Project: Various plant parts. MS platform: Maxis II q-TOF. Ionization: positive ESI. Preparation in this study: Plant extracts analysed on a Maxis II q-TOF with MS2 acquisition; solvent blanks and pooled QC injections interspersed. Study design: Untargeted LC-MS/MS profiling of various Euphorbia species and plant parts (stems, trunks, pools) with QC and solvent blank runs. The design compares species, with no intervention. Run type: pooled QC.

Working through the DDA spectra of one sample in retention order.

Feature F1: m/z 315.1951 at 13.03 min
109.104:10.4%
135.080:11.0% "C9H11O+"
137.093:11.8%
161.097:13.6% "C11H13O+"
173.096:10.9% "C12H13O+"
219.142:18.2%
269.186:13.2%
297.183:100.0% "C20H25O2+ (loss of H2O)"
298.185:17.9%
315.195:76.7% "precursor"
Call: Ion formula C20H27O3+; adduct and structure open. Confidence 0.98.

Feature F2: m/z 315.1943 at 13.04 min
123.044:13.7% "C7H7O2+"
123.082:14.9% "C8H11O+"
149.057:14.7%
157.096:14.5%
203.141:13.5% "C14H19O+"
213.125:14.6% "C15H17O+"
219.133:23.3%
269.194:23.0%
297.183:100.0% "C20H25O2+ (loss of H2O)"
315.193:86.2% "precursor"
Call: Ion formula C20H27O3+; adduct and structure open. Confidence 0.94.
Candidates for C20H28O4 [M+H-H2O]+, with the chance of each: CC(C)(O)c1ccc2c(c1)C(O)CC1C(C)(C(=O)O)CCCC21C: 0.15; not listed: 0.85

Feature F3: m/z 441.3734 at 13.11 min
95.086:5.7% "C7H11+"
109.103:6.6% "C8H13+"
135.116:6.9% "C10H15+"
147.116:6.6% "C11H15+"
149.132:11.1% "C11H17+"
175.147:9.5% "C13H19+"
205.197:7.0% "C15H25+"
219.209:7.2% "C16H27+"
423.363:15.7% "C30H47O+ (loss of H2O)"
441.371:100.0% "precursor"
Call: Ion formula C30H49O2+; adduct and structure open. Confidence 1.00.

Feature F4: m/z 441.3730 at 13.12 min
95.087:8.5% "C7H11+"
109.102:10.7% "C8H13+"
123.117:12.1% "C9H15+"
147.118:9.2% "C11H15+"
149.132:17.5% "C11H17+"
165.126:8.3% "C11H17O+"
205.197:11.8% "C15H25+"
219.211:16.2% "C16H27+"
423.361:22.0% "C30H47O+ (loss of H2O)"
441.372:100.0% "precursor"
Call: Ion formula C30H49O2+; adduct and structure open. Confidence 1.00.

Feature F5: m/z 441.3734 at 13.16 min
109.100:6.1% "C8H13+"
135.122:5.2%
149.134:9.5% "C11H17+"
161.131:5.2% "C12H17+"
205.195:7.5% "C15H25+"
219.211:8.2% "C16H27+"
273.255:4.9% "C20H33+"
423.361:29.9% "C30H47O+ (loss of H2O)"
424.368:6.8%
441.372:100.0% "precursor"
Call: Ion formula C30H49O2+; adduct and structure open. Class: Prenol lipids. Confidence 1.00.

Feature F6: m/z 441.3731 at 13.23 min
109.102:13.9% "C8H13+"
123.118:12.7% "C9H15+"
147.115:16.7% "C11H15+"
161.133:28.6% "C12H17+"
175.146:14.6% "C13H19+"
191.178:20.4% "C14H23+"
219.211:12.7% "C16H27+"
423.363:35.7% "C30H47O+ (loss of H2O)"
424.364:19.7%
441.371:100.0% "precursor"
Call: Ion formula C30H49O2+; adduct and structure open. Class: Prenol lipids. Confidence 1.00.

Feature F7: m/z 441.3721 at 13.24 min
95.087:12.0% "C7H11+"
147.116:15.5% "C11H15+"
161.134:22.8% "C12H17+"
163.148:13.8% "C12H19+"
191.142:11.7% "C13H19O+"
191.178:20.6% "C14H23+"
221.156:11.4%
423.360:40.0% "C30H47O+ (loss of H2O)"
424.365:13.2%
441.371:100.0% "precursor"
Call: Ion formula C30H49O2+; adduct and structure open. Class: Prenol lipids. Confidence 1.00.

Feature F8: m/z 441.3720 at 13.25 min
109.101:10.0% "C8H13+"
161.132:21.9% "C12H17+"
163.149:19.5% "C12H19+"
173.132:10.0% "C13H17+"
175.148:13.4% "C13H19+"
191.180:16.7% "C14H23+"
205.158:9.3% "C14H21O+"
223.167:9.4% "C14H23O2+"
423.360:33.7% "C30H47O+ (loss of H2O)"
441.371:100.0% "precursor"
Call: Ion formula C30H49O2+; adduct and structure open. Class: Prenol lipids. Confidence 1.00.

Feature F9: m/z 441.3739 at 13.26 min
109.102:10.7% "C8H13+"
147.115:10.2% "C11H15+"
161.132:14.9% "C12H17+"
175.148:9.0% "C13H19+"
189.160:8.8%
191.179:13.7% "C14H23+"
223.168:8.7% "C14H23O2+"
413.376:10.0% "C29H49O+ (loss of CO)"
423.362:28.8% "C30H47O+ (loss of H2O)"
441.372:100.0% "precursor"
Call: Ion formula C30H49O2+; adduct and structure open. Class: Prenol lipids. Confidence 1.00.

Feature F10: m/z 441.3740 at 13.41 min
107.086:4.1% "C8H11+"
135.118:4.4% "C10H15+"
149.132:4.3% "C11H17+"
175.146:5.3% "C13H19+"
217.195:4.2% "C16H25+"
221.154:20.8% "C14H21O2+"
423.360:14.5% "C30H47O+ (loss of H2O)"
424.366:5.3%
425.373:8.4%
441.371:100.0% "precursor"
Call: Ion formula C30H49O2+; adduct and structure open. Confidence 1.00.

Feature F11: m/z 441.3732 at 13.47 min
135.117:7.7% "C10H15+"
137.134:5.0% "C10H17+"
191.179:22.2% "C14H23+"
221.154:30.3% "C14H21O2+"
222.157:6.7%
423.363:28.7% "C30H47O+ (loss of H2O)"
424.372:8.2%
425.377:7.9%
439.287:7.1%
441.371:100.0% "precursor"
Call: Tentative composition C30H49O2+. Confidence 0.82.

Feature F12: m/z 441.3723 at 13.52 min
109.102:6.5% "C8H13+"
137.134:8.5% "C10H17+"
147.116:8.1% "C11H15+"
189.163:11.0% "C14H21+"
191.179:11.0% "C14H23+"
235.168:31.6% "C15H23O2+"
423.358:14.7% "C30H47O+ (loss of H2O)"
424.368:7.4%
439.286:10.4%
441.371:100.0% "precursor"
Call: C30H49O2+; most likely C30H48O2 as [M+H]+. No structure assigned. Class: Prenol lipids. Confidence 0.90.

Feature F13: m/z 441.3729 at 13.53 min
109.101:6.3% "C8H13+"
149.131:7.5% "C11H17+"
189.165:8.8% "C14H21+"
191.180:8.7% "C14H23+"
217.194:6.3% "C16H25+"
235.168:36.7% "C15H23O2+"
397.344:6.2% "C28H45O+ (loss of C2H4O)"
423.360:9.7% "C30H47O+ (loss of H2O)"
439.352:6.5%
441.369:100.0% "precursor"
Call: C30H49O2+; most likely C30H48O2 as [M+H]+. No structure assigned. Class: Prenol lipids. Confidence 0.94.

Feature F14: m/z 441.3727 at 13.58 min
133.102:3.5% "C10H13+"
135.115:2.8% "C10H15+"
149.133:3.8% "C11H17+"
189.166:4.9%
217.193:6.4% "C16H25+"
235.170:25.5% "C15H23O2+"
236.173:3.7%
381.298:5.9%
423.364:6.3% "C30H47O+ (loss of H2O)"
441.372:100.0% "precursor"
Call: Ion formula C30H49O2+; adduct and structure open. Confidence 0.97.

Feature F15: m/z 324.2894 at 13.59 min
81.072:46.9%
95.086:47.0% "C7H11+"
109.101:84.3% "C8H13+"
121.099:33.6% "C9H13+"
123.118:29.5% "C9H15+"
137.135:44.2%
243.213:39.3% "C18H27+ (loss of C2H11NO2)"
261.216:45.8%
307.261:100.0% "C20H35O2+ (loss of NH3)"
308.263:28.9%
Call: Ion formula C20H38NO2+; adduct and structure open. Confidence 0.99.

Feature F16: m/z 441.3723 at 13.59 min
95.087:4.1% "C7H11+"
123.116:3.4% "C9H15+"
149.133:3.5% "C11H17+"
163.146:3.8% "C12H19+"
189.162:3.4% "C14H21+"
235.169:30.5% "C15H23O2+"
236.171:4.8%
423.358:3.8% "C30H47O+ (loss of H2O)"
425.375:5.1%
441.371:100.0%
Call: Ion formula C30H49O2+; adduct and structure open. Confidence 0.97.

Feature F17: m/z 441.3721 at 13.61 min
121.103:4.6%
123.118:3.4% "C9H15+"
135.114:3.4%
189.162:5.0% "C14H21+"
203.178:3.4% "C15H23+"
235.169:41.9% "C15H23O2+"
236.171:5.5%
423.361:6.1% "C30H47O+ (loss of H2O)"
423.397:3.8%
441.372:100.0% "precursor"
Call: Ion formula C30H49O2+; adduct and structure open. Confidence 0.99.
Candidates for C30H48O2 [M+H]+, with the chance of each: 11-oxo-alpha-amyrin, CC1CCC2(C)CCC3(C)C(=CC(=O)C4C5(C)CCC(O)C(C)(C)C5CCC43C)C2C1C: 0.10; Roburic acid, C=C(C)C1CCC2(C)C(CC=C3C4C(C)C(C)CCC4(C)CCC32C)C1(C)CCC(=O)O: 0.07; not listed: 0.83

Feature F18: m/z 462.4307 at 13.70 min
109.101:19.9% "C8H13+"
135.117:30.8% "C10H15+"
137.133:27.5% "C10H17+"
149.132:25.7% "C11H17+"
163.148:22.6% "C12H19+"
177.163:24.7% "C13H21+"
191.179:53.3% "C14H23+"
409.383:100.0% "C30H49+ (loss of 2 H2O + NH3)"
410.383:33.8%
427.392:28.7% "C30H51O+ (loss of H2O + NH3)"
Call: C30H56NO2+; most likely C30H52O2 as [M+NH4]+. No structure assigned. Confidence 0.95.

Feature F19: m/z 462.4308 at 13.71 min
109.102:20.0% "C8H13+"
135.118:29.4% "C10H15+"
137.131:26.5% "C10H17+"
149.133:29.0% "C11H17+"
163.148:19.9% "C12H19+"
177.164:22.0% "C13H21+"
191.179:52.5% "C14H23+"
409.381:100.0% "C30H49+ (loss of 2 H2O + NH3)"
410.386:32.2%
427.392:32.0% "C30H51O+ (loss of H2O + NH3)"
Call: C30H56NO2+; most likely C30H52O2 as [M+NH4]+. No structure assigned. Confidence 0.95.

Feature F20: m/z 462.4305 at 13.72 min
109.102:27.5% "C8H13+"
135.117:27.7% "C10H15+"
137.132:30.8% "C10H17+"
149.133:25.4% "C11H17+"
163.149:23.4% "C12H19+"
191.179:56.6% "C14H23+"
259.241:22.2% "C19H31+"
409.381:100.0% "C30H49+ (loss of 2 H2O + NH3)"
410.384:36.7%
427.391:39.4% "C30H51O+ (loss of H2O + NH3)"
Call: C30H56NO2+; most likely C30H52O2 as [M+NH4]+. No structure assigned. Confidence 0.95.

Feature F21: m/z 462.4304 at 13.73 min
109.101:26.1% "C8H13+"
135.116:20.8% "C10H15+"
137.133:29.2% "C10H17+"
149.134:28.4% "C11H17+"
175.148:18.8% "C13H19+"
177.163:34.8% "C13H21+"
191.179:62.7% "C14H23+"
409.381:100.0% "C30H49+ (loss of 2 H2O + NH3)"
410.385:47.6%
427.391:40.8% "C30H51O+ (loss of H2O + NH3)"
Call: C30H56NO2+; most likely C30H52O2 as [M+NH4]+. No structure assigned. Confidence 0.94.

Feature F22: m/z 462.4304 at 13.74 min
109.102:18.4% "C8H13+"
135.115:17.7% "C10H15+"
137.132:21.9% "C10H17+"
163.148:16.3% "C12H19+"
177.165:21.0% "C13H21+"
189.166:16.3%
191.177:48.3% "C14H23+"
409.382:100.0% "C30H49+ (loss of 2 H2O + NH3)"
410.386:38.4%
427.395:25.1% "C30H51O+ (loss of H2O + NH3)"
Call: C30H56NO2+; most likely C30H52O2 as [M+NH4]+. No structure assigned. Confidence 0.94.

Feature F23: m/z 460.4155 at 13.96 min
109.102:14.2% "C8H13+"
123.116:10.6% "C9H15+"
191.179:38.0% "C14H23+"
203.179:13.0% "C15H23+"
217.194:12.1% "C16H25+"
247.206:23.3% "C17H27O+"
425.379:100.0% "C30H49O+ (loss of H2O + NH3)"
426.380:31.4%
443.389:41.5% "C30H51O2+ (loss of NH3)"
444.397:14.1%
Call: Ion formula C30H54NO2+; adduct and structure open. Confidence 1.00.

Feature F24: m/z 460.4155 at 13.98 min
109.101:16.2% "C8H13+"
163.149:9.0% "C12H19+"
191.179:26.4% "C14H23+"
203.181:10.2% "C15H23+"
229.195:12.8% "C17H25+"
247.206:15.3% "C17H27O+"
407.367:11.0% "C30H47+ (loss of 2 H2O + NH3)"
425.376:100.0% "C30H49O+ (loss of H2O + NH3)"
426.380:28.2%
443.386:34.1% "C30H51O2+ (loss of NH3)"
Call: Ion formula C30H54NO2+; adduct and structure open. Confidence 1.00.

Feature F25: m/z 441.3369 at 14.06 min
81.071:20.9% "C6H9+"
121.103:16.0% "C9H13+"
123.118:25.0% "C9H15+"
137.134:21.0% "C10H17+"
149.132:27.9% "C11H17+"
165.090:100.0% "C10H13O2+"
205.123:30.7% "C13H17O2+"
231.138:24.2% "C15H19O2+"
423.327:60.3% "C29H43O2+ (loss of H2O)"
424.324:17.0%
Call: C29H45O3+; most likely C29H44O3 as [M+H]+. No structure assigned. Class: Prenol lipids. Confidence 0.77.
Candidates for C29H44O3 [M+H]+, with the chance of each: Vatiquinone, CC(C)=CCCC(C)=CCCC(C)=CCCC(C)(O)CCC1=C(C)C(=O)C(C)=C(C)C1=O: 0.18; 13'-hydroxy-alpha-tocotrienol, CC(=CCCC(C)=CCCC(C)=CCCC1(C)CCc2c(C)c(O)c(C)c(C)c2O1)CO: 0.06; not listed: 0.76

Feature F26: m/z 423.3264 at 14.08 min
81.071:19.1% "C6H9+"
109.101:16.7% "C8H13+"
123.116:16.7% "C9H15+"
149.132:31.1% "C11H17+"
165.091:100.0% "C10H13O2+"
191.180:14.6% "C14H23+"
205.123:33.6% "C13H17O2+"
205.195:24.5% "C15H25+"
231.136:17.4% "C15H19O2+"
423.324:61.6% "precursor"
Call: Ion formula C29H43O2+; adduct and structure open. Confidence 0.95.
Candidates for C29H44O3 [M+H-H2O]+, with the chance of each: Vatiquinone, CC(C)=CCCC(C)=CCCC(C)=CCCC(C)(O)CCC1=C(C)C(=O)C(C)=C(C)C1=O: 0.30; not listed: 0.70

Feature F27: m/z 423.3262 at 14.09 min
95.087:19.9% "C7H11+"
109.101:14.0% "C8H13+"
123.118:14.1% "C9H15+"
135.118:17.1% "C10H15+"
149.133:39.6% "C11H17+"
165.092:100.0% "C10H13O2+"
205.120:23.5% "C13H17O2+"
205.195:29.4% "C15H25+"
231.138:15.9% "C15H19O2+"
423.326:60.3% "precursor"
Call: Ion formula C29H43O2+; adduct and structure open. Confidence 0.95.
Candidates for C29H44O3 [M+H-H2O]+, with the chance of each: Vatiquinone, CC(C)=CCCC(C)=CCCC(C)=CCCC(C)(O)CCC1=C(C)C(=O)C(C)=C(C)C1=O: 0.30; not listed: 0.70

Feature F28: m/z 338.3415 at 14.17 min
83.088:8.2%
97.102:10.6% "C7H13+"
111.116:9.7% "C8H15+"
114.092:7.2% "C6H12NO+"
128.107:8.2% "C7H14NO+"
135.117:10.2% "C10H15+"
149.133:6.5% "C11H17+"
303.303:17.4% "C22H39+ (loss of H2O + NH3)"
321.313:30.5% "C22H41O+ (loss of NH3)"
338.340:100.0% "precursor"
Call: Ion formula C22H44NO+; adduct and structure open. Class: Fatty Acyls. Confidence 1.00.

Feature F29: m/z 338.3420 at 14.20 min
83.087:7.7% "C6H11+"
97.102:12.9% "C7H13+"
111.117:7.4% "C8H15+"
114.092:6.7% "C6H12NO+"
135.117:8.4% "C10H15+"
149.132:7.1% "C11H17+"
303.304:15.9% "C22H39+ (loss of H2O + NH3)"
321.314:29.2% "C22H41O+ (loss of NH3)"
322.316:7.3%
338.341:100.0% "precursor"
Call: Ion formula C22H44NO+; adduct and structure open. Class: Fatty Acyls. Confidence 1.00.

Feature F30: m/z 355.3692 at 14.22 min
83.087:3.7%
97.101:5.6% "C7H13+"
114.093:3.7%
135.117:4.6% "C10H15+"
303.304:9.6%
321.314:21.4%
322.320:5.9%
338.341:100.0% "C22H44NO+ (loss of NH3)"
339.343:27.4%
340.347:3.9%
Call: Tentative composition C22H47N2O+. Confidence 0.81.

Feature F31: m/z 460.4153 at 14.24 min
109.101:19.2% "C8H13+"
121.099:20.7% "C9H13+"
191.179:54.4% "C14H23+"
203.177:37.2% "C15H23+"
217.194:20.1% "C16H25+"
247.206:21.3% "C17H27O+"
425.377:100.0% "C30H49O+ (loss of H2O + NH3)"
426.380:38.4%
441.370:27.0%
443.390:32.8% "C30H51O2+ (loss of NH3)"
Call: C30H54NO2+; most likely C30H50O2 as [M+NH4]+. No structure assigned. Confidence 0.95.

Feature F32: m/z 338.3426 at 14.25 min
83.087:7.0%
97.102:11.6% "C7H13+"
111.116:7.3% "C8H15+"
114.092:6.8% "C6H12NO+"
149.134:7.5%
170.153:7.7% "C10H20NO+"
212.201:6.9% "C13H26NO+"
303.305:16.1% "C22H39+ (loss of H2O + NH3)"
321.315:27.7% "C22H41O+ (loss of NH3)"
338.341:100.0% "precursor"
Call: C22H44NO+; most likely C22H43NO as [M+H]+. No structure assigned. Class: Fatty Acyls. Confidence 0.98.

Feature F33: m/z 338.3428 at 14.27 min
83.088:13.5%
97.101:12.5% "C7H13+"
109.105:6.8%
111.119:10.8%
142.125:6.7%
198.188:7.4%
303.308:14.9% "C22H39+ (loss of H2O + NH3)"
321.313:25.3% "C22H41O+ (loss of NH3)"
322.318:8.5%
338.341:100.0% "precursor"
Call: C22H44NO+; most likely C22H43NO as [M+H]+. No structure assigned. Confidence 0.95.

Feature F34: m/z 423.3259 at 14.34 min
81.072:26.6%
95.086:16.9% "C7H11+"
109.101:18.0% "C8H13+"
137.133:22.0% "C10H17+"
149.134:20.9% "C11H17+"
165.092:100.0% "C10H13O2+"
203.181:17.8% "C15H23+"
205.122:30.2% "C13H17O2+"
231.138:22.4% "C15H19O2+"
423.324:20.8% "precursor"
Call: Ion formula C29H43O2+; adduct and structure open. Class: Prenol lipids. Confidence 1.00.
Candidates, with the chance of each: Vatiquinone, CC(C)=CCCC(C)=CCCC(C)=CCCC(C)(O)CCC1=C(C)C(=O)C(C)=C(C)C1=O as [M+H-H2O]+: 0.30; CC(C)=CCCC(C)=CC=CC(C)=CCCC1(C)CCc2c(C)c(O)c(C)c(C)c2O1 as [M+H]+: 0.10; not listed: 0.60

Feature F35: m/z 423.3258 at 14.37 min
81.071:26.0% "C6H9+"
109.102:18.7% "C8H13+"
135.116:14.1% "C10H15+"
137.132:18.4% "C10H17+"
149.132:21.2% "C11H17+"
165.091:100.0% "C10H13O2+"
166.094:15.3%
205.122:29.6% "C13H17O2+"
231.137:16.0% "C15H19O2+"
423.326:33.5% "precursor"
Call: Ion formula C29H43O2+; adduct and structure open. Class: Prenol lipids. Confidence 0.97.
Candidates, with the chance of each: Vatiquinone, CC(C)=CCCC(C)=CCCC(C)=CCCC(C)(O)CCC1=C(C)C(=O)C(C)=C(C)C1=O as [M+H-H2O]+: 0.22; CC(C)=CCCC(C)=CC=CC(C)=CCCC1(C)CCc2c(C)c(O)c(C)c(C)c2O1 as [M+H]+: 0.14; not listed: 0.64

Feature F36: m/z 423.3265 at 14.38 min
81.072:20.1%
95.087:18.2% "C7H11+"
123.117:12.5% "C9H15+"
137.131:26.8% "C10H17+"
149.133:21.6% "C11H17+"
165.090:100.0% "C10H13O2+"
205.122:31.8% "C13H17O2+"
231.138:30.6% "C15H19O2+"
273.183:15.8% "C18H25O2+"
423.325:30.0% "precursor"
Call: Ion formula C29H43O2+; adduct and structure open. Class: Prenol lipids. Confidence 1.00.
Candidates, with the chance of each: Vatiquinone, CC(C)=CCCC(C)=CCCC(C)=CCCC(C)(O)CCC1=C(C)C(=O)C(C)=C(C)C1=O as [M+H-H2O]+: 0.30; CC(C)=CCCC(C)=CC=CC(C)=CCCC1(C)CCc2c(C)c(O)c(C)c(C)c2O1 as [M+H]+: 0.10; not listed: 0.60

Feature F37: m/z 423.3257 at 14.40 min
81.072:20.6% "C6H9+"
95.087:19.3% "C7H11+"
123.121:12.0%
137.132:21.8% "C10H17+"
149.131:19.4% "C11H17+"
165.091:100.0% "C10H13O2+"
205.121:31.3% "C13H17O2+"
231.139:16.0% "C15H19O2+"
407.366:15.0%
423.326:28.9% "precursor"
Call: Ion formula C29H43O2+; adduct and structure open. Class: Prenol lipids. Confidence 0.97.
Candidates, with the chance of each: Vatiquinone, CC(C)=CCCC(C)=CCCC(C)=CCCC(C)(O)CCC1=C(C)C(=O)C(C)=C(C)C1=O as [M+H-H2O]+: 0.22; CC(C)=CCCC(C)=CC=CC(C)=CCCC1(C)CCc2c(C)c(O)c(C)c(C)c2O1 as [M+H]+: 0.14; not listed: 0.64

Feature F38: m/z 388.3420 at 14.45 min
83.087:25.7%
97.102:44.3% "C7H13+"
111.117:35.4% "C8H15+"
125.133:25.4% "C9H17+"
139.148:11.0% "C10H19+"
153.163:9.6% "C11H21+"
311.291:16.4% "C20H39O2+ (loss of C2H7NO2)"
329.300:9.6%
371.313:100.0% "C22H43O4+ (loss of NH3)"
372.319:26.3%
Call: Ion formula C22H46NO4+; adduct and structure open. Confidence 0.99.
